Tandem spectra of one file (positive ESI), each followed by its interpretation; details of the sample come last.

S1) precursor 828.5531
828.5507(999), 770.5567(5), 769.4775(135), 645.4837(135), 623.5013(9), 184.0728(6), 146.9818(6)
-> C46H80NNaO8P+; most likely C46H80NO8P as [M+Na]+. No structure assigned. Class: Glycerophospholipids. Retention time: 6.1 min.
Peak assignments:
  146.9818 C2H5NaO4P+
  769.4775 C43H71NaO8P+ (C3H9N lost)
  828.5507 C46H80NNaO8P+ precursor

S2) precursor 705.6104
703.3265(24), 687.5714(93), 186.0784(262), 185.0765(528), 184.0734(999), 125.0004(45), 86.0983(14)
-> No annotation. Retention time: 6.0 min.

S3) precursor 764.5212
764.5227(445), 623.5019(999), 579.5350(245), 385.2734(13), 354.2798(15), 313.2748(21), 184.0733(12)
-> Lipid: PE 38:6 (C43H74NO8P, [M+H]+). Retention time: 6.2 min.
Peak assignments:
  579.5350 C37H71O4+
  764.5227 C43H75NO8P+ precursor

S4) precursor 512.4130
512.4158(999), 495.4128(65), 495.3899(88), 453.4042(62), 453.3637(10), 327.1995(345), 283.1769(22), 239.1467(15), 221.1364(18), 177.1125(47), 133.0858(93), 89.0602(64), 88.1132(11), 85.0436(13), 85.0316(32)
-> Unassigned. Retention time: 5.8 min.

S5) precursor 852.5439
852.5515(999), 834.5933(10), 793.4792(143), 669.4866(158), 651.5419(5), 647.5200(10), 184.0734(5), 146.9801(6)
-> Not annotated. Retention time: 5.8 min.

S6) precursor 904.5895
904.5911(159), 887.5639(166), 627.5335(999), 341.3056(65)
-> C47H87NO13P+; most likely C47H83O13P as [M+NH4]+. No structure assigned. Class: Glycerophospholipids. Retention time: 5.9 min.
Peak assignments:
  341.3056 C21H41O3+
  627.5335 C41H71O4+
  887.5639 C47H84O13P+ (NH3 lost)
  904.5911 C47H87NO13P+ precursor

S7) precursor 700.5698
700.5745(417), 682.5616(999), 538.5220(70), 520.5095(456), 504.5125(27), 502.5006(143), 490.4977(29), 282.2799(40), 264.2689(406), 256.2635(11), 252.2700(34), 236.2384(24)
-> [M+H]+ of HexCer 18:1;O2/16:0, C40H77NO8 (rule-based lipid annotation). Double-bond positions are not determined. Retention time: 6.2 min.
Peak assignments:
  264.2689 C18H34N+
  502.5006 C34H64NO+
  520.5095 C34H66NO2+
  538.5220 C34H68NO3+
  682.5616 C40H76NO7+ (H2O lost)
  700.5745 C40H78NO8+ precursor

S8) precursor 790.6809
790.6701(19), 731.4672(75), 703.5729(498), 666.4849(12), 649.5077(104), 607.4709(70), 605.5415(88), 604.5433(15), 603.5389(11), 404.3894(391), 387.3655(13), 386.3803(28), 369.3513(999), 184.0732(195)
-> No confident match or formula. Retention time: 6.0 min.

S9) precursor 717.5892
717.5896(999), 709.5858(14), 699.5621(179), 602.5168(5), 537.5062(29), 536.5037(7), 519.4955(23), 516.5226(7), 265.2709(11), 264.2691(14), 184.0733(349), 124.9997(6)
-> SM 35:1;O2, C40H81N2O6P, [M+H]+; sphingomyelin by its class-specific fragments. Sum composition; the individual chains are not resolved. Retention time: 5.9 min.
Peak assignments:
  184.0733 C5H15NO4P+
  519.4955 C38H63+
  537.5062 C38H65O+
  717.5896 C40H82N2O6P+ precursor

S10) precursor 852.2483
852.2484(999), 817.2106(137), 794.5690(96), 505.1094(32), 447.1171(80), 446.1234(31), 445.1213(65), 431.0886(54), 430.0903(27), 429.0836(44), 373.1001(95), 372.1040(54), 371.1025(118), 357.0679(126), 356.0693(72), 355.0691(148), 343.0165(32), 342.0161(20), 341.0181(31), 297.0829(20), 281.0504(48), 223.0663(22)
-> No confident match or formula. Retention time: 6.1 min.

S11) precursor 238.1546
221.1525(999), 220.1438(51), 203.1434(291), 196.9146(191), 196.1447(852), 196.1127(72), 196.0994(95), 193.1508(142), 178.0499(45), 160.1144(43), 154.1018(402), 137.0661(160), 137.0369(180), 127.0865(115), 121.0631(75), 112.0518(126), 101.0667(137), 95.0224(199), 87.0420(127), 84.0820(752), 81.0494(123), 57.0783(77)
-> No annotation. Retention time: 5.8 min.

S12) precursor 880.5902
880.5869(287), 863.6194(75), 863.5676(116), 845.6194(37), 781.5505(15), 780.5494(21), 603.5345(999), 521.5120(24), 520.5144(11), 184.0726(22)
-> [M+NH4]+ of PI 36:2, C45H83O13P (rule-based lipid annotation). Retention time: 5.9 min.
Peak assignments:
  603.5345 C39H71O4+
  863.5676 C45H84O13P+ (NH3 lost)
  880.5869 C45H87NO13P+ precursor

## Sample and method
Sample origin: Homo sapiens
Sample metadata: clinical group: Sudden Infant Death Syndrome; material: postmortem serum; method: positive mode
Project: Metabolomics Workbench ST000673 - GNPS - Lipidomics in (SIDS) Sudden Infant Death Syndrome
Keywords: Metabolomics Workbench, ST000673, MS analysis
Repository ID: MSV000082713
